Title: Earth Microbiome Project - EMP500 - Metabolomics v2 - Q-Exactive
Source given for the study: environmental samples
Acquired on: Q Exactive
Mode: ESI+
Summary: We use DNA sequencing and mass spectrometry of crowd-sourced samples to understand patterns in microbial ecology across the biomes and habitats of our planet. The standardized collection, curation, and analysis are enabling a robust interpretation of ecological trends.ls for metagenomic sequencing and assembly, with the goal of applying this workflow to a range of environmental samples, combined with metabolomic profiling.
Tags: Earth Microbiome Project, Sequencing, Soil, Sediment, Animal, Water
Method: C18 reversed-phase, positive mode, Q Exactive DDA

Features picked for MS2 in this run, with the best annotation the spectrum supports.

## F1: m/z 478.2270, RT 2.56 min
61.0288:5[C2H5O2+] 69.0338:6[C4H5O+] 73.0284:10[C3H5O2+] 85.0283:25[C4H5O2+] 97.0286:20[C5H5O2+] 98.0709:7 107.0490:100[C7H7O+] 115.0388:11[C5H7O3+] 127.0388:5[C6H7O3+] 128.0811:9 133.0494:12[C5H9O4+] 135.0439:8 137.0597:12 145.0495:12[C6H9O4+] 149.0596:11[C9H9O2+] 149.0959:52[C10H13O+] 163.0597:5[C6H11O5+] 167.0703:20 173.0596:13[C11H9O2+] 215.1068:9[C14H15O2+] 233.0815:6[C13H13O4+] 233.1162:5[C14H17O3+] 259.0810:6 319.6636:5 356.1506:6 398.1693:6 404.1704:13 446.1916:27
Assignment: Formula C21H32O11, ion [M+NH4]+. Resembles 4-(4-Hydroxyphenyl)-2-butanyl 6-O-[(4xi)-alpha-L-threo-pentofuranosyl]-beta-D-glucopyranoside (CC(CCc1ccc(O)cc1)OC1OC(COC2OC(CO)C(O)C2O)C(O)C(O)C1O) but not peak for peak; possibly an isomer.

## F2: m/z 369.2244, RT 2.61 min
60.0561:2 111.1531:1 167.0692:1[C9H11O3+] 216.1897:1 224.0440:1 225.1455:1[C11H22NaO3+] 269.2536:1 351.1748:2 351.2137:13[C18H32NaO5+] 369.2254:100[C18H34NaO6+ (precursor)]
Assignment: C18H34NaO6+; most likely C18H34O6 as [M+Na]+. No structure assigned.
Chance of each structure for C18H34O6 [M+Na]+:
  Phloionic acid, O=C(O)CCCCCCCC(O)C(O)CCCCCCCC(=O)O (0.14)
  13-(2,3-dihydroxycyclopentyl)-6,7-dihydroxytridecanoic acid, O=C(O)CCCCC(O)C(O)CCCCCCC1CCC(O)C1O (0.03)
  other (0.83)

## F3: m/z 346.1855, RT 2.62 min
59.0495:4[C3H7O+] 60.0560:19 85.0285:16[C4H5O2+] 86.0601:9 99.0441:5[C5H7O2+] 107.0491:100[C7H7O+] 124.0759:11 126.0911:6 127.0391:16[C6H7O3+] 137.0594:5[C8H9O2+] 138.0917:9 145.0493:5[C6H9O4+] 149.0960:31[C10H13O+] 152.1068:13[C9H14NO+] 155.1067:9[C9H15O2+] 162.0675:11[C10H10O2+•] 163.0712:9 176.1070:16[C11H14NO+] 178.1223:32[C11H16NO+] 192.0782:11 240.1710:14 261.1586:8 279.9776:6 314.1097:9 314.2083:8
Assignment: The ion is C16H28NO7+.

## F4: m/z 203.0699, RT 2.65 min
60.0560:3 105.0694:3 115.0541:3[C9H7+] 117.0698:6 119.0857:3 128.0618:2 129.0697:4[C10H9+] 133.1013:3 143.0854:6 144.0568:67[C10H8O+•] 145.0646:41[C10H9O+] 145.1014:6 147.0804:5[C10H11O+] 157.0646:15[C11H9O+] 157.1008:4 161.0597:3[C10H9O2+] 161.0961:6 171.0793:2 171.1321:3 173.0596:100[C11H9O2+] 175.0751:5[C11H11O2+] 175.1117:3 185.0597:14[C12H9O2+] 185.0960:2 185.1324:3 203.0700:98[C12H11O3+ (precursor)]
Assignment: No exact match. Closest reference: 2-Methoxy-1-naphthaldehyde, COc1ccc2ccccc2c1C=O ([M+H]+ 187.0754), shifted by +15.9949 (+O). (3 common, 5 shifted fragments) That gives C12H10O3 ([M+H]+). The formula is firmer than the structure.

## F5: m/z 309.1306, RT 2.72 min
189.0518:1 219.0627:3[C10H12NaO4+] 234.0862:42[C11H15NaO4+•] 235.0937:1 251.1259:1 278.1116:2 279.1212:2[C13H20NaO5+] 309.1311:100[C14H22NaO6+ (precursor)]
Assignment: C14H22NaO6+; most likely C14H22O6 as [M+Na]+. No structure assigned. Likely class: Benzene and substituted derivatives.
Chance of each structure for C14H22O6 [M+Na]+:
  COc1cc(CCCO)cc(OC)c1OC(CO)CO (0.48)
  other (0.52)

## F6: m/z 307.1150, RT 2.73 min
153.0911:1 217.0474:2 232.0703:57[C11H13NaO4+•] 233.0771:1 234.0860:1 249.1099:3[C12H18NaO4+] 276.0968:5 289.1404:3 307.1148:100[C14H20NaO6+ (precursor)]
Assignment: C14H20NaO6+; most likely C14H20O6 as [M+Na]+. No structure assigned.
Chance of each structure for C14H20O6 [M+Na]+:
  COc1cc(C=CCO)cc(OC)c1OC(CO)CO (0.48)
  other (0.52)

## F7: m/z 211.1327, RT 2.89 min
69.0338:10[C4H5O+] 71.0494:34[C4H7O+] 81.0700:21[C6H9+] 93.0698:19[C7H9+] 95.0855:56[C7H11+] 97.0648:18[C6H9O+] 99.0440:14[C5H7O2+] 99.0803:18[C6H11O+] 105.0698:25[C8H9+] 107.0855:14[C8H11+] 109.0648:12[C7H9O+] 121.0646:20[C8H9O+] 123.0802:16[C8H11O+] 125.0596:100[C7H9O2+] 125.0959:20[C8H13O+] 133.0647:16[C9H9O+] 133.1011:13[C10H13+] 147.1168:12[C11H15+] 150.0676:9 151.1116:11[C10H15O+] 153.0911:12[C9H13O2+] 165.0913:12 165.1279:33[C11H17O+] 175.1115:16[C12H15O+] 183.1380:12 193.0858:30 193.1221:53[C12H17O2+] 211.1324:24[C12H19O3+ (precursor)]
Assignment: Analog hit: 2-(6-hydroxy-6-methyloctyl)-2H-furan-5-one | CCC(C)(O)CCCCCC1C=CC(=O)O1 | [M+H-H2O]+ | delta +1.9793 | +O -CH2. 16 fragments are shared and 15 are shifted. That gives C12H19O3+. Treat the relationship as a lead only.

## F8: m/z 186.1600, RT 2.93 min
56.9653:1 60.0561:7 67.0545:1 81.0699:1 83.0856:1 86.0713:16[C3H8N3+] 86.0965:3[C5H12N+] 95.0857:1 100.1120:19[C6H14N+] 105.0383:1 125.0541:3 126.0633:1 126.1275:4[C8H16N+] 127.1118:1 134.0593:2 142.1238:1 142.1335:4[C7H16N3+] 144.1379:1 145.0695:4 154.0587:2 154.0750:16 154.1338:14[C8H16N3+] 159.0799:1 168.1494:43[C9H18N3+] 186.1600:100[C9H20N3O+ (precursor)]
Assignment: The ion is C9H20N3O+.

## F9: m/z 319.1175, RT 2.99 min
95.0491:3 137.0596:5[C8H9O2+] 149.0596:36[C9H9O2+] 151.0389:61[C8H7O3+] 151.0753:3 153.0701:2 177.0545:100[C10H9O3+] 181.0649:6[C13H9O+] 184.0519:4 213.0909:4[C14H13O2+] 229.0496:9[C13H9O4+] 241.0856:7[C15H13O3+] 244.0724:5 257.0450:4 269.0798:2 273.0768:2 273.1122:11[C16H17O4+] 289.0707:8[C15H13O6+] 301.1062:7[C17H17O5+] 304.0933:3 319.1176:95[C17H19O6+ (precursor)]
Assignment: C17H19O6+; most likely C17H18O6 as [M+H]+. No structure assigned.
Chance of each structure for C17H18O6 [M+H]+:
  COc1cc(C(=O)C(CO)c2ccc(O)c(OC)c2)ccc1O (0.41)
  Erone, COc1cc(C(=O)C(CO)Oc2ccccc2OC)ccc1O (0.18)
  COc1ccc(C(=O)C(O)Cc2ccc(O)c(OC)c2)c(O)c1 (0.07)
  COc1ccc(O)c(C(=O)C(CO)c2ccc(OC)c(O)c2)c1 (0.04)
  other (0.30)

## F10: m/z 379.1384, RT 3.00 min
121.0648:4 137.0591:2 153.0546:5[C8H9O3+] 167.0703:11[C9H11O3+] 171.0647:3 179.0701:27[C10H11O3+] 181.0494:81[C9H9O4+] 181.0845:9 193.0857:2 207.0650:100[C11H11O4+] 213.0905:5[C14H13O2+] 241.0853:6[C15H13O3+] 269.0810:4[C16H13O4+] 273.1118:7[C16H17O4+] 301.1067:10[C17H17O5+] 333.1329:12[C18H21O6+] 361.1267:3
Assignment: The ion is C19H23O8+.

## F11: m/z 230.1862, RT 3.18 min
60.0560:27 69.0450:5[C3H5N2+] 69.0701:3 96.0555:5[C4H6N3+] 130.1225:7[C7H16NO+] 138.1276:7[C9H16N+] 139.1116:6[C9H15O+] 155.1178:4[C8H15N2O+] 156.1381:3 171.1378:6[C10H19O2+] 180.1494:30[C10H18N3+] 181.1330:2 198.1599:100[C10H20N3O+] 230.1862:83[C11H24N3O2+ (precursor)]
Assignment: The ion is C11H24N3O2+.

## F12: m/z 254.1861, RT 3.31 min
60.0561:4 70.0654:80[C4H8N+] 114.1277:8[C7H16N+] 201.0906:3 208.1812:8[C12H22N3+] 219.1020:3 236.1756:100[C13H22N3O+] 254.1863:26[C13H24N3O2+ (precursor)]
Assignment: C13H24N3O2+; most likely C13H23N3O2 as [M+H]+. No structure assigned.

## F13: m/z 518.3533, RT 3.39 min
59.0496:100[C3H7O+] 81.0848:3 83.0491:3 87.0440:6[C4H7O2+] 89.0597:86[C4H9O2+] 117.0909:34[C6H13O2+] 131.0702:4[C6H11O3+] 133.0858:81[C6H13O3+] 142.1410:3 175.1326:11[C9H19O3+] 177.1124:19[C8H17O4+] 210.9750:4 221.1385:4[C10H21O5+] 230.2639:4 279.6940:4 285.9769:3 327.2017:33[C14H31O8+] 335.7072:4 337.1750:3 445.6749:4 478.4693:4
Assignment: C23H52NO11+; most likely C23H48O11 as [M+NH4]+. No structure assigned.
Chance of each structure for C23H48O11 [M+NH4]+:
  CC(CO)OCC(C)OCC(C)OCCOCCOCCOCCOCCOCCOCCO (in silico) (0.16)
  other (0.84)

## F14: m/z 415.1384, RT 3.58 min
59.0495:2 60.0560:2 79.0544:6[C6H7+] 95.0493:2 107.0490:27[C7H7O+] 117.0698:3 124.0519:4 125.0594:4[C7H9O2+] 145.0647:6[C10H9O+] 149.0594:2 153.0547:3 167.0702:100[C9H11O3+] 173.0595:4[C11H9O2+] 177.0549:3 181.0493:55[C9H9O4+] 195.0651:6[C10H11O4+] 201.0543:24[C12H9O3+] 205.0859:11[C12H13O3+] 233.0811:25[C13H13O4+] 261.0751:2 327.1225:2 355.1172:2 387.1434:22[C21H23O7+] 415.1400:5[C22H23O8+ (precursor)]
Assignment: The ion is C22H23O8+.

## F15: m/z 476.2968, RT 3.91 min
55.0547:3 60.0561:43 81.0703:4 83.0856:3 95.0855:16[C7H11+] 97.1012:9[C7H13+] 99.0441:3 107.0856:4[C8H11+] 122.0962:3 123.0808:4[C8H11O+] 125.0959:8[C8H13O+] 137.0588:4 140.1070:34[C8H14NO+] 153.0917:3 154.1235:4[C9H16NO+] 189.1118:10[C9H17O4+] 190.0709:4 197.1176:3 214.1429:7[C11H20NO3+] 232.1544:3 245.1380:4 288.1902:4 366.2266:3 384.2362:3 385.2202:5 402.2474:25[C20H36NO7+] 444.2699:100[C21H38N3O7+] 476.2924:5[C22H42N3O8+ (precursor)]
Assignment: C22H42N3O8+; most likely C22H41N3O8 as [M+H]+. No structure assigned.

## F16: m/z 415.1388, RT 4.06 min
97.1011:16[C7H13+] 107.0491:16[C7H7O+] 115.0391:16[C5H7O3+] 125.0962:19[C8H13O+] 153.0546:20[C8H9O3+] 167.0701:31[C9H11O3+] 181.0495:46[C9H9O4+] 191.0702:23[C11H11O3+] 195.0651:80[C10H11O4+] 205.0858:100[C12H13O3+] 242.0928:14[C15H14O3+•] 263.0697:15[C17H11O3+] 277.0866:28[C18H13O3+] 293.0807:22[C18H13O4+] 305.0796:14[C19H13O4+] 309.1111:22[C19H17O4+] 321.0758:30[C19H13O5+] 322.0826:19[C19H14O5+•] 323.0908:19[C19H15O5+] 325.1065:25[C19H17O5+] 337.1068:29[C20H17O5+] 351.0854:19[C20H15O6+] 353.1022:32[C20H17O6+] 355.1177:16[C20H19O6+] 365.1016:37[C21H17O6+] 383.1119:21[C21H19O7+] 385.1287:24[C21H21O7+] 397.1277:99[C22H21O7+]
Assignment: The ion is C22H23O8+.

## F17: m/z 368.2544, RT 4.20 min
60.0561:100 67.0546:3 71.0858:5[C5H11+] 79.0544:4[C6H7+] 81.0700:12[C6H9+] 91.0544:3 93.0702:3 95.0857:12[C7H11+] 97.0648:3 97.1012:3 99.0806:3 101.0599:4 107.0857:4 123.0802:9[C8H11O+] 125.0959:3 139.0754:3 151.0755:4 151.1116:7[C10H15O+] 184.1451:3 193.1221:29[C12H17O2+] 273.1841:4 291.1959:6[C18H27O3+] 307.1725:4 322.2110:4 332.2332:5[C19H30N3O2+] 350.2041:4 350.2416:18 368.2542:35[C19H34N3O4+ (precursor)]
Assignment: Ion formula probably C19H34N3O4+.

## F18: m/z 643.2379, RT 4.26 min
81.0338:6[C5H5O+] 107.0494:4[C7H7O+] 131.0491:10[C9H7O+] 137.0596:5[C8H9O2+] 145.0646:5[C10H9O+] 153.0546:5[C8H9O3+] 155.0704:4[C8H11O3+] 161.0601:6[C10H9O2+] 163.0753:14[C10H11O2+] 165.0542:5[C9H9O3+] 167.0703:92[C9H11O3+] 173.0597:21[C11H9O2+] 181.0495:100[C9H9O4+] 187.0755:5[C12H11O2+] 191.0702:96[C11H11O3+] 193.0492:6 205.0860:6[C12H13O3+] 207.0653:6[C11H11O4+] 208.0727:6 219.1022:7[C13H15O3+] 225.0751:9[C11H13O5+] 233.0801:12[C13H13O4+] 235.0965:9[C13H15O4+] 263.0920:8[C14H15O5+] 357.1339:5[C20H21O6+] 385.1283:6[C21H21O7+] 387.1432:8 417.1553:18[C22H25O8+]
Assignment: C33H38O13, seen as [M+H]+. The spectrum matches HDPP-syringaresinol, O=C(c1cc(OC)c(O)c(OC)c1)C(CO)Oc1c(OC)cc(C2OCC3C(c4cc(OC)c(O)c(OC)c4)OCC23)cc1OC (MSI level 2).

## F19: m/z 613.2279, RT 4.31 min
60.0561:4 81.0334:9[C5H5O+] 103.0541:5[C8H7+] 117.0698:5 125.0598:5[C7H9O2+] 131.0485:9[C9H7O+] 137.0599:36[C8H9O2+] 145.0650:6[C10H9O+] 151.0392:33[C8H7O3+] 153.0553:6[C8H9O3+] 161.0599:8[C10H9O2+] 163.0751:10[C10H11O2+] 167.0702:77[C9H11O3+] 173.0598:14[C11H9O2+] 181.0493:72[C9H9O4+] 184.0742:5 191.0703:100[C11H11O3+] 205.0866:10[C12H13O3+] 233.0812:11[C13H13O4+] 235.0965:7[C13H15O4+] 263.0916:8[C14H15O5+] 357.1317:11[C20H21O6+] 385.1282:6[C21H21O7+] 387.1427:18[C21H23O7+] 389.3667:4 417.1552:15[C22H25O8+] 468.0519:5 611.2584:5
Assignment: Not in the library, but it fragments like HDPP-syringaresinol (COc1cc(C(=O)C(CO)Oc2c(OC)cc(C3OCC4C(c5cc(OC)c(O)c(OC)c5)OCC34)cc2OC)cc(OC)c1O) offset by -30.0106 = -CH2O. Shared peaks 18, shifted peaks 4. Likely C32H36O12, observed as [M+H]+. Treat the relationship as a lead only.

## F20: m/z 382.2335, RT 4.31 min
55.0547:2 60.0561:85 67.0546:3 68.0356:2 70.0653:3 71.0494:3 81.0704:4 83.0856:4 93.0698:4[C7H9+] 95.0856:6[C7H11+] 97.1009:2 105.0335:3 111.0806:4 112.1120:8[C7H14N+] 113.0958:3 119.8836:3 130.1227:58[C7H16NO+] 149.0594:19[C9H9O2+] 155.1179:55[C8H15N2O+] 172.1443:100[C8H18N3O+] 179.1078:2 194.1291:5[C10H16N3O+] 212.1384:4 350.2442:5 364.2192:4 364.2618:3 382.2318:17[C19H32N3O5+ (precursor)]
Assignment: Formula C19H31N3O5 ([M+H]+), rings plus double bonds: 6. No structure assigned.

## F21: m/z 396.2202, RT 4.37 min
60.0561:28 67.0546:58[C5H7+] 71.0859:21[C5H11+] 79.0544:43[C6H7+] 81.0700:56[C6H9+] 83.0494:18[C5H7O+] 91.0542:53[C7H7+] 93.0699:55[C7H9+] 95.0491:36[C6H7O+] 95.0853:25[C7H11+] 105.0698:37[C8H9+] 107.0856:46[C8H11+] 109.1012:21[C8H13+] 117.0699:70[C9H9+] 119.0856:24[C9H11+] 121.1012:26[C9H13+] 131.0856:100[C10H11+] 133.1010:29[C10H13+] 143.0857:24[C11H11+] 149.0959:31[C10H13O+] 151.1118:22[C10H15O+] 155.0884:32[C9H15S+] 157.1019:18[C12H13+] 159.0805:24[C11H11O+] 167.0888:56[C10H15S+] 169.1030:18 177.0908:19[C11H13O2+] 301.2159:29[C20H29O2+]
Assignment: Ion formula probably C21H34NO4S+.

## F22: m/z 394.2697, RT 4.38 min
60.0561:100 79.0545:6[C6H7+] 81.0701:5[C6H9+] 83.0856:3 91.0540:4[C7H7+] 93.0699:4[C7H9+] 95.0491:3 99.0804:3 105.0335:6[C7H5O+] 105.0699:5[C8H9+] 107.0491:4[C7H7O+] 107.0855:7[C8H11+] 111.0806:10[C7H11O+] 119.0855:3 121.1011:3 125.0961:20[C8H13O+] 129.0703:3 131.0856:5[C10H11+] 149.0598:41[C9H9O2+] 149.0961:5[C10H13O+] 163.1119:4[C11H15O+] 169.1014:3 171.1169:5[C13H15+] 184.1441:10[C9H18N3O+] 211.0955:7[C11H15O4+] 317.2110:10[C20H29O3+] 376.2593:20[C21H34N3O3+] 394.2706:82[C21H36N3O4+ (precursor)]
Assignment: Ion formula probably C21H36N3O4+.
